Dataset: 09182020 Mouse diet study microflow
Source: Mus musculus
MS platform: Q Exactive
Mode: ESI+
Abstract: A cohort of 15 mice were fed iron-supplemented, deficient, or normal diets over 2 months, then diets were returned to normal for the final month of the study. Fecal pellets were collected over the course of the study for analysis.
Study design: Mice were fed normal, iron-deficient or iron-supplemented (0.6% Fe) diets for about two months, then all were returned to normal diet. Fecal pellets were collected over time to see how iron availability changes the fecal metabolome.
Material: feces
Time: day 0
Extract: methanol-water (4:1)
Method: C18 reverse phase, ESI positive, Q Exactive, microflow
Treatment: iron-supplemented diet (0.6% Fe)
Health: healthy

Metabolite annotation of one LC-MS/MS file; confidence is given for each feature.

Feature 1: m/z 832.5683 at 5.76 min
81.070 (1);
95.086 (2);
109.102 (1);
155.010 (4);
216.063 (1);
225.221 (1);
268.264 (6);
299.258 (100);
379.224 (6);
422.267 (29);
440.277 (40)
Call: Not annotated.

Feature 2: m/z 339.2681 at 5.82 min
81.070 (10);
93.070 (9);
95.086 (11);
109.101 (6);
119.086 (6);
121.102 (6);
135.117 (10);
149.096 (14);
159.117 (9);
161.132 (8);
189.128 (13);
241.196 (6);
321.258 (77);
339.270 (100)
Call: Tentative composition C24H35O+.

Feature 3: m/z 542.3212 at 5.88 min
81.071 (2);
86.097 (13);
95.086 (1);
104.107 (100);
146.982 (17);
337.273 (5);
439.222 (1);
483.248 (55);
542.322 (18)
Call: Ion C26H50NNaO7P+, likely [M+Na]+ of C26H50NO7P; structure open. Class: Glycerophospholipids.

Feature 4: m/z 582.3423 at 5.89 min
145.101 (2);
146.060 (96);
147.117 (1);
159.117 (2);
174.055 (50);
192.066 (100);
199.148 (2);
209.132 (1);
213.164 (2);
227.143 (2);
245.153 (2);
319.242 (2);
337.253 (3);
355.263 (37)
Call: Ion C34H48NO7+, likely [M+H]+ of C34H47NO7; structure open. Class: Steroids and steroid derivatives.
Structure candidates for C34H47NO7 [M+H]+, most likely first: CC(CCC(=O)O)C1CCC2C3C(O)CC4CC(OC(=O)CC5C(=O)Nc6ccccc65)CCC4(C)C3CC(O)C12C (in silico) 17% | not listed 83%

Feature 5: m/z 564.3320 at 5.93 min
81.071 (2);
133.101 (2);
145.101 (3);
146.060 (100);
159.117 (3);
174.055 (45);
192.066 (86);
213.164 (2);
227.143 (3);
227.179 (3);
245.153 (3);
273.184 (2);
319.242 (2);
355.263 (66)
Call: Ion C34H46NO6+, likely [M+H]+ of C34H45NO6; structure open. Class: Steroids and steroid derivatives.
Structure candidates for C34H45NO6 [M+H]+, most likely first: CC(CCC(=O)O)C1CCC2C3C(=O)CC4CC(OC(=O)CC5C(=O)Nc6ccccc65)CCC4(C)C3CCC12C (in silico) 14% | CC(CCC(=O)O)C1CCC2C3CCC4CC(OC(=O)CC5C(=O)Nc6ccccc65)CCC4(C)C3CC(=O)C12C (in silico) 5% | not listed 81%

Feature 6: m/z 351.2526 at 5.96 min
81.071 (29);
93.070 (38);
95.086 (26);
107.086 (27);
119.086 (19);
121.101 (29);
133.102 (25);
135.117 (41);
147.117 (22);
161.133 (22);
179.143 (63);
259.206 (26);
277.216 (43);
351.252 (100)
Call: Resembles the [M+H]+ spectrum of FA 18:3;O (m/z 295.2268); the precursor differs by +C3H4O. Ion C21H35O4+, neutral C21H34O4. Treat the relationship as a lead only.

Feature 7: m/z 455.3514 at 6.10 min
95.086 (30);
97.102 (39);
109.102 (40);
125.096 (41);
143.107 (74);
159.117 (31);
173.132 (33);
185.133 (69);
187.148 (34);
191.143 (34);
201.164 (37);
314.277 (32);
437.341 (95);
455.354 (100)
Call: Composition C30H47O3+; not identified further.

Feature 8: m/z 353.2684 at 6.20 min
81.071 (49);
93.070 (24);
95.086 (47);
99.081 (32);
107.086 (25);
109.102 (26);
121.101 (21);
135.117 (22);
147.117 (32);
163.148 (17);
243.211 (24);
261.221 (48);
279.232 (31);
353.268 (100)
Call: Composition C21H37O4+; not identified further.

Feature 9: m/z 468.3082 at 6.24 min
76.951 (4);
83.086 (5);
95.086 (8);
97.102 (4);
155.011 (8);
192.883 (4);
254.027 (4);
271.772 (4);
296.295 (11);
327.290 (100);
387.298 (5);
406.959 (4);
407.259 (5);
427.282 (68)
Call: Composition C22H47NO7P+; not identified further. Class: Glycerophospholipids.

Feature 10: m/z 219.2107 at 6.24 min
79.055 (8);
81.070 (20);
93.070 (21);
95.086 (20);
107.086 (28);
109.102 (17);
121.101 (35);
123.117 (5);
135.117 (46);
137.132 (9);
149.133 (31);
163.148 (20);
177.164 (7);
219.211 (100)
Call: Composition C16H27+; not identified further.

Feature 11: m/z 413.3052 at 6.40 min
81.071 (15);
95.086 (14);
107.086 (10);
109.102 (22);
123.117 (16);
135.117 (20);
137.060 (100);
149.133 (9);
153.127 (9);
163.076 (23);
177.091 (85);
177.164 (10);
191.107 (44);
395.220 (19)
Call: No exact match. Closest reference: a known compound, CC(C)=CCCC(C)=CCCC(C)=CCC=C(C)CCc1cc(O)cc(O)c1O ([M+H]+ 399.2894), shifted by +14.0157 (+CH2). Likely C27H40O3, observed as [M+H]+. The scaffold is a hypothesis.

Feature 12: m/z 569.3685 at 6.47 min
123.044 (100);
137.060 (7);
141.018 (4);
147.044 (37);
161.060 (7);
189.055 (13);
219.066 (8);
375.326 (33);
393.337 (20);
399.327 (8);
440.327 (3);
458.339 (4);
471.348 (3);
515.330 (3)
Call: Ion C31H53O9+, likely [M+H]+ of C31H52O9; structure open.
